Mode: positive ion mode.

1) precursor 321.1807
[86.0964,58] (C5H12N+), [120.0808,90] (C8H10N+), [128.1070,100] (C7H14NO+), [149.0598,3], [156.1019,12] (C8H14NO2+), [166.0862,77] (C9H12NO2+)
-> Likely formula C17H24N2O4 ([M+H]+, ion C17H25N2O4+). It comes off at 6.7 min.
Ranked candidates for C17H24N2O4 [M+H]+: CC(=O)NC(CC(C)C)C(=O)NC(Cc1ccccc1)C(=O)O (0.20); CCC(C)C(NC(C)=O)C(=O)NC(Cc1ccccc1)C(=O)O (in silico) (0.16); not listed (0.64)

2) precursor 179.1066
[81.0698,3], [93.0698,4], [95.0856,4] (C7H11+ loss of C4H4O2), [105.0699,72] (C8H9+ loss of C3H6O2), [107.0856,6] (C8H11+ loss of C3H4O2), [114.0372,3], [115.0410,11], [119.0855,5] (C9H11+ loss of C2H4O2), [123.0804,20] (C8H11O+ loss of C3H4O), [123.1166,4]
[133.1012,100] (C10H13+ loss of CH2O2), [151.1115,6] (C10H15O+ loss of CO), [161.0960,10] (C11H13O+ loss of H2O), [179.1064,14] (C11H15O2+ (precursor))
-> The ion is C11H15O2+. It comes off at 6.7 min.

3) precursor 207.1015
[71.0493,10] (C4H7O+), [93.0700,13] (C7H9+), [99.0441,16] (C5H7O2+), [105.0700,45] (C8H9+), [107.0856,9] (C8H11+), [119.0495,8] (C8H7O+ loss of C4H8O2), [121.0648,8] (C8H9O+ loss of C4H6O2), [133.0649,21] (C9H9O+ loss of C3H6O2), [133.1012,61] (C10H13+ loss of C2H2O3), [151.0755,10] (C9H11O2+ loss of C3H4O)
[161.0961,100] (C11H13O+ loss of CH2O2), [163.1118,41] (C11H15O+ loss of CO2), [175.0391,15], [189.0911,32] (C12H13O2+ loss of H2O)
-> The ion is C12H15O3+. It comes off at 6.7 min.

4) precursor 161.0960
[69.0334,2] (C4H5O+ loss of C7H8), [69.0700,14] (C5H9+ loss of C6H4O), [91.0545,2] (C7H7+ loss of C4H6O), [105.0698,15] (C8H9+ loss of C3H4O), [119.0856,2] (C9H11+ loss of C2H2O), [133.1015,12] (C10H13+ loss of CO), [137.9865,4], [143.0857,6] (C11H11+ loss of H2O), [161.0961,100] (C11H13O+ (precursor))
-> The ion is C11H13O+. It comes off at 6.7 min.

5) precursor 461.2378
[67.0544,10] (C5H7+), [79.0543,19] (C6H7+), [81.0699,7] (C6H9+), [91.0542,9] (C7H7+), [93.0700,25] (C7H9+), [105.0699,10] (C8H9+), [107.0856,8] (C8H11+), [129.0699,7] (C10H9+), [147.1169,29] (C11H15+), [161.1325,13] (C12H17+)
[171.1168,28] (C13H15+), [189.1275,14] (C13H17O+), [207.1381,21] (C13H19O2+), [281.1747,100] (C16H25O4+)
-> Likely formula C22H36O10 ([M+H]+, ion C22H37O10+). It comes off at 6.8 min.

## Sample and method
Source: Arabidopsis thaliana
MS platform: Q Exactive
Genotype: tt4-2 mutant expressing kava SPS1
Project: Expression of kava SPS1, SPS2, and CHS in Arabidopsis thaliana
Tags: kava, Piper methysticum
MassIVE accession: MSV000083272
